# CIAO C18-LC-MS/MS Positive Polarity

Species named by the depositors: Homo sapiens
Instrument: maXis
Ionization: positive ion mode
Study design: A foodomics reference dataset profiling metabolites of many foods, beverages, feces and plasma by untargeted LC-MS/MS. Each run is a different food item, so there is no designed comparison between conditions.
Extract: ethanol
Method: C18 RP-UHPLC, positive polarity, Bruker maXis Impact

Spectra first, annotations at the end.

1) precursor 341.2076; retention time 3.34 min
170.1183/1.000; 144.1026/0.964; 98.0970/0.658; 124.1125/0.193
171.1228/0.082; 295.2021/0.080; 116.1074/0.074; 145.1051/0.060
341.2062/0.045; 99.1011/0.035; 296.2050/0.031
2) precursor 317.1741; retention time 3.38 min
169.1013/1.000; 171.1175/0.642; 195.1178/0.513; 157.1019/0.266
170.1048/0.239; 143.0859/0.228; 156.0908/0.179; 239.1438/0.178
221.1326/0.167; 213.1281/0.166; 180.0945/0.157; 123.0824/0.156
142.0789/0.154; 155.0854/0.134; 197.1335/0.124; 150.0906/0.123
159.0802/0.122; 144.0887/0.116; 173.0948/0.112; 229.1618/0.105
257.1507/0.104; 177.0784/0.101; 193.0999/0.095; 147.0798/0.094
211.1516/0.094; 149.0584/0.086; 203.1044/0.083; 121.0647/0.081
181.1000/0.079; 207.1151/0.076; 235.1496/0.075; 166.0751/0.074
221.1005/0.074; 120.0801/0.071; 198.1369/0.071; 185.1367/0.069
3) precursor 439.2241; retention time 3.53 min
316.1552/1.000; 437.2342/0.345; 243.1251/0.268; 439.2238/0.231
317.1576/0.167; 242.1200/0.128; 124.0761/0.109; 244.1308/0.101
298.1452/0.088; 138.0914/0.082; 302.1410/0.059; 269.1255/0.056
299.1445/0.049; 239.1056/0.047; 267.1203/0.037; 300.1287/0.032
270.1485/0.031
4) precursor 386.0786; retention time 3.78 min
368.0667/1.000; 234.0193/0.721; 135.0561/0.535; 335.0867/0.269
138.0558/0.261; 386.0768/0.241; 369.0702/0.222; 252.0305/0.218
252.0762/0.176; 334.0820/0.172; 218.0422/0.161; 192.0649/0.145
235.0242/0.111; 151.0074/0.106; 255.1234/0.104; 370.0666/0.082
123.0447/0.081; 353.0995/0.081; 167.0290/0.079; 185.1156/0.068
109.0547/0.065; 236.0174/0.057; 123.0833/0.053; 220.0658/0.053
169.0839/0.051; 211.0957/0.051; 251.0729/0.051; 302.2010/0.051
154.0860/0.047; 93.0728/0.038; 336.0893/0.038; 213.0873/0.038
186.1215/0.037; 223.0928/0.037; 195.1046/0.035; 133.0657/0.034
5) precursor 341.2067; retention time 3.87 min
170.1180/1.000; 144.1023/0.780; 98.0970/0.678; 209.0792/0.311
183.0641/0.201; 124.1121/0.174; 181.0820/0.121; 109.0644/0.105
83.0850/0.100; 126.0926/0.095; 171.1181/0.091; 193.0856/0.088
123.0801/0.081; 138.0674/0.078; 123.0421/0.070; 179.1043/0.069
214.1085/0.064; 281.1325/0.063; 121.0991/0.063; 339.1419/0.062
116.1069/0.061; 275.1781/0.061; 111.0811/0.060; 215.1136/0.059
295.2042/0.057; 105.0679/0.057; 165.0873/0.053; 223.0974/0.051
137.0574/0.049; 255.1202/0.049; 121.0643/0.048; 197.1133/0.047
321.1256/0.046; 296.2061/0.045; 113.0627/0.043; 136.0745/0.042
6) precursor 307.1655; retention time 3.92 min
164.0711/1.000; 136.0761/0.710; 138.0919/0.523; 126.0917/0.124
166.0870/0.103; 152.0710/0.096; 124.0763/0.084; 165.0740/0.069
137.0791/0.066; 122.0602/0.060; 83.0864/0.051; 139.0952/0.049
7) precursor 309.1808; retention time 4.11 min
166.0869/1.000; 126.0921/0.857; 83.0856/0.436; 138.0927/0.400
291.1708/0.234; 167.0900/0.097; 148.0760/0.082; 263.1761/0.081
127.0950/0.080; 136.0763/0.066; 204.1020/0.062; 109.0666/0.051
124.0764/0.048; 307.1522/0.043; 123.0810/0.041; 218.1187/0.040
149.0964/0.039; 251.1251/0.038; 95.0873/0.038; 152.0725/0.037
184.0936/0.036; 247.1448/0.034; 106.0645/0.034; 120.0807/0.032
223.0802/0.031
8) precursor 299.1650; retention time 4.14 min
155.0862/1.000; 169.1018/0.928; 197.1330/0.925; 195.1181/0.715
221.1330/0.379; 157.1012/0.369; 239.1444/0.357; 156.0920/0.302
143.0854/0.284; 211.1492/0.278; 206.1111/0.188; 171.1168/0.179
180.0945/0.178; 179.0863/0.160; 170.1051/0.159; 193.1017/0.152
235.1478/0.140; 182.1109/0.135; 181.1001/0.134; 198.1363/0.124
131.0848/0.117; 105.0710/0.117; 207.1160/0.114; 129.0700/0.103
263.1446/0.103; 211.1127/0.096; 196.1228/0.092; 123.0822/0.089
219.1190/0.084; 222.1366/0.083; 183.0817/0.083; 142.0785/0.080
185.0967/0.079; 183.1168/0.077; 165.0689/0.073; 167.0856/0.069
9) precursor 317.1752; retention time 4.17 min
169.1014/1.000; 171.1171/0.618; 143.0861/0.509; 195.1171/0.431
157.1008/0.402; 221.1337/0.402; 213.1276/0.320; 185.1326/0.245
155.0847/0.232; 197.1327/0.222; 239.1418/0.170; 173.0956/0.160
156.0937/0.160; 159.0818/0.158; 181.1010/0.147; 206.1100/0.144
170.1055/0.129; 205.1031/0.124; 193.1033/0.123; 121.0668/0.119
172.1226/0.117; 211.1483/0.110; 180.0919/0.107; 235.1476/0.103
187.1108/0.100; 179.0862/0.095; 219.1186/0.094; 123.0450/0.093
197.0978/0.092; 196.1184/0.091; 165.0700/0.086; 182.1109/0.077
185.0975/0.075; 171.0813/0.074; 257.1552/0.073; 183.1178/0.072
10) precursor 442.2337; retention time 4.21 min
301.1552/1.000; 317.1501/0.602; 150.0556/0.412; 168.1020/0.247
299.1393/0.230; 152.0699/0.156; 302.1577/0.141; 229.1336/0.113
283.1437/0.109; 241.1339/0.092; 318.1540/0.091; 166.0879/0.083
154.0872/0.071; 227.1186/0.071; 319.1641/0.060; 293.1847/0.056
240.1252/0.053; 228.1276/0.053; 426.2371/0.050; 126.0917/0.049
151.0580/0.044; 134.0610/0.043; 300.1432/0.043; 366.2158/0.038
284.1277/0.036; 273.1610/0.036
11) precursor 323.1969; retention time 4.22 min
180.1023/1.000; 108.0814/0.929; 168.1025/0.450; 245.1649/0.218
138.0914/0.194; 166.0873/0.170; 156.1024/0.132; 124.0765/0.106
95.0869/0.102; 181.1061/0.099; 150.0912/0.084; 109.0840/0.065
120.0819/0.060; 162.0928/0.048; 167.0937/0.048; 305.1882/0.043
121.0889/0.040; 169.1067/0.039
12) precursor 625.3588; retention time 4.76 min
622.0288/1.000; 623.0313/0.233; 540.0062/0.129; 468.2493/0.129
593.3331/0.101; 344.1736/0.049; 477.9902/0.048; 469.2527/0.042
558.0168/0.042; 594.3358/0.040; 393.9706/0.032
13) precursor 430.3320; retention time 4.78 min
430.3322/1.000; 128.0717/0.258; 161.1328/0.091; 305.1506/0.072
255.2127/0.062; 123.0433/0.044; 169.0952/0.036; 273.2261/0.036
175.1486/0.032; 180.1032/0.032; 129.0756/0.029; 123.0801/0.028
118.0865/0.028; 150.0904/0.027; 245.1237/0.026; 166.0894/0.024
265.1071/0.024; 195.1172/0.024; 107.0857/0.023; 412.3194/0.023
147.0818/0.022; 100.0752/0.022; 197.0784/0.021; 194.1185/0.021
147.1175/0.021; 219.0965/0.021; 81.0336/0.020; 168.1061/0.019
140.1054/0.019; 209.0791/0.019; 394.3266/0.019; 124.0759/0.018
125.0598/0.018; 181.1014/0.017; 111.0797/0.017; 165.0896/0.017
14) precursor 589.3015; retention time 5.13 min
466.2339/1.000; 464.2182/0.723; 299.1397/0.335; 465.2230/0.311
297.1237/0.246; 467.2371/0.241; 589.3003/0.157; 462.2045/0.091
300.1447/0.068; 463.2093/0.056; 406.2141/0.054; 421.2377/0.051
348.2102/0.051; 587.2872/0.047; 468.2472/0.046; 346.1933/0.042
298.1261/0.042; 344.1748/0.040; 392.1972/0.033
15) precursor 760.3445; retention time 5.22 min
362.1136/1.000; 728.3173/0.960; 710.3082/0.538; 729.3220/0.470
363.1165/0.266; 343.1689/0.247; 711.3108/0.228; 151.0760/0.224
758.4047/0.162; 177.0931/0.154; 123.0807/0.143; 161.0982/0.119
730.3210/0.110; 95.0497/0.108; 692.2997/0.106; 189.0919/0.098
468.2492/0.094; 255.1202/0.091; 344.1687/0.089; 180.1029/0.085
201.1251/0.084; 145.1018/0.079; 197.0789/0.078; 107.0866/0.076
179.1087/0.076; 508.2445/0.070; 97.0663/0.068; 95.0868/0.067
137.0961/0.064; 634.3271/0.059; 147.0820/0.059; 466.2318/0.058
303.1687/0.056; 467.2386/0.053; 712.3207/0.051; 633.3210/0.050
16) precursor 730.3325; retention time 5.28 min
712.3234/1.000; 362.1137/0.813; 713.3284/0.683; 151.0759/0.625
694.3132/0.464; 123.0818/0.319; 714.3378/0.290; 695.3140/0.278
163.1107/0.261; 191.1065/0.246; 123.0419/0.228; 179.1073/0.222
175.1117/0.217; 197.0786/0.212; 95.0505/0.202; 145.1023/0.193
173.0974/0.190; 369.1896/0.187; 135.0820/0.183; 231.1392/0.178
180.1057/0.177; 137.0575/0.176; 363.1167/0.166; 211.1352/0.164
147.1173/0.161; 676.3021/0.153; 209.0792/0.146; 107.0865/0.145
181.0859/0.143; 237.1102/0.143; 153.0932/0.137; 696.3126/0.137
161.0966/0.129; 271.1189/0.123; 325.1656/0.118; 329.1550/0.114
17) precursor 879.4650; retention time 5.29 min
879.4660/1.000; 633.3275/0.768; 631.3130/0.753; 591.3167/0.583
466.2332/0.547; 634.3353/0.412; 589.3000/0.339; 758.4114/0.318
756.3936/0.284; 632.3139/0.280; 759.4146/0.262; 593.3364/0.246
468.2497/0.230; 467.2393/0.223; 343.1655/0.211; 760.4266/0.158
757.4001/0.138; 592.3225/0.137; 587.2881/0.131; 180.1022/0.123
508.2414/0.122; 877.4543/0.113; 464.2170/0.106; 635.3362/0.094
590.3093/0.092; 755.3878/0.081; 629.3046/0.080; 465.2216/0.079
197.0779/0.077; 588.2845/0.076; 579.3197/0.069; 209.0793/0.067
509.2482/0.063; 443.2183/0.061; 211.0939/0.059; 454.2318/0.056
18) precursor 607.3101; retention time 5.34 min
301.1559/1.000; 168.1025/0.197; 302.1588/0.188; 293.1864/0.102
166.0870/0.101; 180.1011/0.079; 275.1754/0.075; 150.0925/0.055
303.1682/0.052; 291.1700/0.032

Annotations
1 (341.2076): [M+H]+ of C17H28N2O5: Perindoprilat, CCCC(NC(C)C(=O)N1C(C(=O)O)CC2CCCCC21)C(=O)O, or an isomer much like it. Class: Carboxylic acids and derivatives. (p = 0.96).
Structure candidates for C17H28N2O5 [M+H]+, most likely first: Perindoprilat, CCCC(NC(C)C(=O)N1C(C(=O)O)CC2CCCCC21)C(=O)O (96%); none of these (4%)
Fragment ions: 98.0970 C6H12N+; 116.1074 C6H14NO+; 124.1125 C8H14N+; 144.1026 C7H14NO2+; 170.1183 C9H16NO2+; 295.2021 C16H27N2O3+ loss of CH2O2; 341.2062 C17H29N2O5+ (precursor)
2 (317.1741): Ion formula C19H25O4+; adduct and structure open.
Structure candidates, most likely first: Cc1ccc2c(c1)C=CC(CO)C2CCC1CC(O)CC(=O)O1 as [M+H]+ (7%); CC1C=Cc2cc(CO)ccc2C1CCC(O)CC(O)CC(=O)O as [M+H-H2O]+ (4%); none of these (89%)
Fragment ions: 121.0647 C8H9O+; 142.0789 C11H10+•; 143.0859 C11H11+; 155.0854 C12H11+; 157.1019 C12H13+; 159.0802 C11H11O+; 169.1013 C13H13+; 171.1175 C13H15+; 180.0945 C14H12+•; 195.1178 C15H15+; 197.1335 C15H17+; 213.1281 C15H17O+; 221.1326 C17H17+ loss of C2H8O4; 235.1496 C18H19+ loss of CH6O4; 239.1438 C17H19O+ loss of C2H6O3
3 (439.2241): No annotation.
4 (386.0786): C16H15F3N3O3S+; most likely C16H14F3N3O3S as [M+H]+. No structure assigned. Class: Benzimidazoles. (p = 0.94).
Structure candidates for C16H14F3N3O3S [M+H]+, most likely first: Cc1c(OCC(F)(F)F)ccnc1CS(=O)c1nc2ccc(O)cc2[nH]1 (12%); OCc1c(OCC(F)(F)F)ccnc1CSc1nc2c(O)cccc2[nH]1 (in silico) (10%); none of these (78%)
Fragment ions: 154.0860 C8H12NO2+; 335.0867 C16H12F3N3O2+•; 368.0667 C16H13F3N3O2S+ loss of H2O; 386.0768 C16H15F3N3O3S+ (precursor)
5 (341.2067): [M+H]+ of C17H28N2O5: Perindoprilat, CCCC(NC(C)C(=O)N1C(C(=O)O)CC2CCCCC21)C(=O)O, or an isomer much like it. Class: Carboxylic acids and derivatives. (p = 0.90).
Structure candidates for C17H28N2O5 [M+H]+, most likely first: Perindoprilat, CCCC(NC(C)C(=O)N1C(C(=O)O)CC2CCCCC21)C(=O)O (44%); none of these (56%)
Fragment ions: 83.0850 C6H11+; 98.0970 C6H12N+; 109.0644 C7H9O+; 111.0811 C7H11O+; 116.1069 C6H14NO+; 121.0643 C8H9O+; 124.1121 C8H14N+; 126.0926 C7H12NO+; 144.1023 C7H14NO2+; 165.0873 C5H13N2O4+; 170.1180 C9H16NO2+; 171.1181 C13H15+; 179.1043 C6H15N2O4+; 193.0856 C11H13O3+; 197.1133 C6H17N2O5+; 214.1085 C10H16NO4+; 223.0974 C12H15O4+; 275.1781 C16H23N2O2+ loss of CH6O3; 295.2042 C16H27N2O3+ loss of CH2O2
6 (307.1655): Ion formula C16H23N2O4+; adduct and structure open. (p = 0.99).
Fragment ions: 83.0864 C6H11+; 122.0602 C7H8NO+; 124.0763 C7H10NO+; 126.0917 C7H12NO+; 136.0761 C8H10NO+; 138.0919 C8H12NO+; 152.0710 C8H10NO2+; 164.0711 C9H10NO2+; 166.0870 C9H12NO2+
7 (309.1808): Formula C16H24N2O4 ([M+H]+), rings plus double bonds: 6. No structure assigned.
Fragment ions: 83.0856 C6H11+; 124.0764 C7H10NO+; 126.0921 C7H12NO+; 136.0763 C8H10NO+; 138.0927 C8H12NO+; 148.0760 C9H10NO+; 166.0869 C9H12NO2+; 204.1020 C12H14NO2+; 263.1761 C15H23N2O2+ loss of CH2O2; 291.1708 C16H23N2O3+ loss of H2O
8 (299.1650): Ion formula C19H23O3+; adduct and structure open.
Fragment ions: 105.0710 C8H9+; 129.0700 C10H9+; 143.0854 C11H11+; 155.0862 C12H11+; 157.1012 C12H13+; 167.0856 C13H11+; 169.1018 C13H13+; 171.1168 C13H15+; 179.0863 C14H11+; 180.0945 C14H12+•; 182.1109 C14H14+•; 183.0817 C13H11O+; 183.1168 C14H15+; 185.0967 C13H13O+; 193.1017 C15H13+; 195.1181 C15H15+; 197.1330 C15H17+; 206.1111 C16H14+•; 211.1127 C15H15O+ loss of C4H8O2; 211.1492 C16H19+ loss of C3H4O3; 219.1190 C17H15+ loss of C2H8O3; 221.1330 C17H17+ loss of C2H6O3; 235.1478 C18H19+ loss of CH2O2 + H2O; 239.1444 C17H19O+ loss of C2H4O2; 263.1446 C19H19O+ loss of 2 H2O
9 (317.1752): Ion formula C19H25O4+; adduct and structure open. (p = 0.99).
Structure candidates, most likely first: Cc1ccc2c(c1)C=CC(CO)C2CCC1CC(O)CC(=O)O1 as [M+H]+ (7%); CC1C=Cc2cc(CO)ccc2C1CCC(O)CC(O)CC(=O)O as [M+H-H2O]+ (4%); none of these (89%)
Fragment ions: 143.0861 C11H11+; 156.0937 C12H12+•; 157.1008 C12H13+; 159.0818 C11H11O+; 165.0700 C13H9+; 169.1014 C13H13+; 171.0813 C12H11O+; 171.1171 C13H15+; 173.0956 C12H13O+; 181.1010 C14H13+; 183.1178 C14H15+; 185.0975 C13H13O+; 185.1326 C14H17+; 195.1171 C15H15+; 197.0978 C14H13O+; 197.1327 C15H17+; 205.1031 C16H13+; 206.1100 C16H14+•; 211.1483 C16H19+; 213.1276 C15H17O+; 219.1186 C17H15+ loss of C2H10O4; 221.1337 C17H17+ loss of C2H8O4; 235.1476 C18H19+ loss of CH6O4; 257.1552 C17H21O2+ loss of C2H4O2
10 (442.2337): Ion formula C24H32N3O5+; adduct and structure open. (p = 0.92).
Fragment ions: 126.0917 C7H12NO+; 134.0610 C8H8NO+; 150.0556 C8H8NO2+; 154.0872 C8H12NO2+; 166.0879 C9H12NO2+; 168.1020 C9H14NO2+; 227.1186 C14H15N2O+; 229.1336 C14H17N2O+; 240.1252 C12H18NO4+; 241.1339 C15H17N2O+; 283.1437 C17H19N2O2+; 299.1393 C17H19N2O3+; 301.1552 C17H21N2O3+; 317.1501 C17H21N2O4+
11 (323.1969): Ion formula probably C17H27N2O4+.
Fragment ions: 95.0869 C7H11+; 108.0814 C7H10N+; 120.0819 C8H10N+; 124.0765 C7H10NO+; 138.0914 C8H12NO+; 150.0912 C9H12NO+; 156.1024 C8H14NO2+; 162.0928 C10H12NO+; 166.0873 C9H12NO2+; 168.1025 C9H14NO2+; 180.1023 C10H14NO2+; 245.1649 C15H21N2O+ loss of C2H6O3; 305.1882 C17H25N2O3+ loss of H2O
12 (625.3588): Unknown.
13 (430.3320): Ion formula C27H44NO3+; adduct and structure open.
Fragment ions: 81.0336 C5H5O+; 100.0752 C5H10NO+; 107.0857 C8H11+; 118.0865 C5H12NO2+; 124.0759 C7H10NO+; 125.0598 C7H9O2+; 128.0717 C6H10NO2+; 147.0818 C10H11O+; 147.1175 C11H15+; 161.1328 C12H17+; 175.1486 C13H19+; 180.1032 C10H14NO2+; 181.1014 C14H13+; 194.1185 C11H16NO2+; 195.1172 C15H15+; 255.2127 C19H27+; 430.3322 C27H44NO3+ (precursor)
14 (589.3015): C33H41N4O6+; most likely C33H40N4O6 as [M+H]+. No structure assigned. Class: Tetrapyrroles and derivatives.
Fragment ions: 297.1237 C17H17N2O3+; 299.1397 C17H19N2O3+; 346.1933 C22H24N3O+; 406.2141 C24H28N3O3+; 462.2045 C26H28N3O5+; 464.2182 C26H30N3O5+; 466.2339 C26H32N3O5+; 589.3003 C33H41N4O6+ (precursor)
15 (760.3445): C41H50N3O11+; most likely C41H49N3O11 as [M+H]+. No structure assigned. Class: Macrolactams.
Fragment ions: 95.0497 C6H7O+; 95.0868 C7H11+; 97.0663 C6H9O+; 107.0866 C8H11+; 137.0961 C9H13O+; 145.1018 C11H13+; 147.0820 C10H11O+; 151.0760 C9H11O2+; 180.1029 C10H14NO2+; 189.0919 C12H13O2+; 201.1251 C9H17N2O3+; 344.1687 C11H26N3O9+; 362.1136 C20H16N3O4+; 466.2318 C20H36NO11+; 467.2386 C23H35N2O8+; 508.2445 C28H34N3O6+; 633.3210 C36H45N2O8+; 692.2997 C40H42N3O8+ loss of CH8O3; 710.3082 C40H44N3O9+ loss of CH6O2; 712.3207 C40H46N3O9+ loss of CH4O2; 728.3173 C40H46N3O10+ loss of CH4O
16 (730.3325): C40H48N3O10+; most likely C40H47N3O10 as [M+H]+. No structure assigned. Class: Macrolactams.
Structure candidates for C40H47N3O10 [M+H]+, most likely first: CC1=CC=CC(C)C(O)C(C)C(O)C(C)C(O)C(C)C(O)C=COC2(C)Oc3c(C)c(O)c4c(O)c(c5c(nc6cc(C)ccn65)c4c3C2=O)NC1=O (in silico) (13%); COC1C=COC2(C)Oc3cc(O)c4c(O)c(c5c(nc6cc(C)ccn65)c4c3C2=O)NC(=O)C(C)=CC=CC(C)C(O)C(C)C(O)C(C)C(O)C1C (11%); COC1C=COC2(C)Oc3c(C)c(O)c4c(O)c(c5c(nc6ccccn65)c4c3C2=O)NC(=O)C(C)=CC=CC(C)C(O)C(C)C(O)C(C)C(O)C1C (7%); none of these (69%)
Fragment ions: 95.0505 C6H7O+; 107.0865 C8H11+; 135.0820 C9H11O+; 145.1023 C11H13+; 147.1173 C11H15+; 151.0759 C9H11O2+; 161.0966 C11H13O+; 163.1107 C9H13N3+•; 173.0974 C12H13O+; 175.1117 C12H15O+; 179.1073 C11H15O2+; 191.1065 C12H15O2+; 211.1352 C12H19O3+; 231.1392 C15H19O2+; 271.1189 C13H19O6+; 325.1656 C17H25O6+; 362.1137 C20H16N3O4+; 676.3021 C40H42N3O7+ loss of 3 H2O; 694.3132 C40H44N3O8+ loss of 2 H2O; 712.3234 C40H46N3O9+ loss of H2O; 713.3284 C40H47N3O9+•
17 (879.4650): Unassigned.
18 (607.3101): Ion formula C33H43N4O7+; adduct and structure open. Class: Tetrapyrroles and derivatives.
Fragment ions: 150.0925 C9H12NO+; 166.0870 C9H12NO2+; 168.1025 C9H14NO2+; 275.1754 C16H23N2O2+; 293.1864 C16H25N2O3+; 301.1559 C17H21N2O3+; 303.1682 C12H23N4O5+
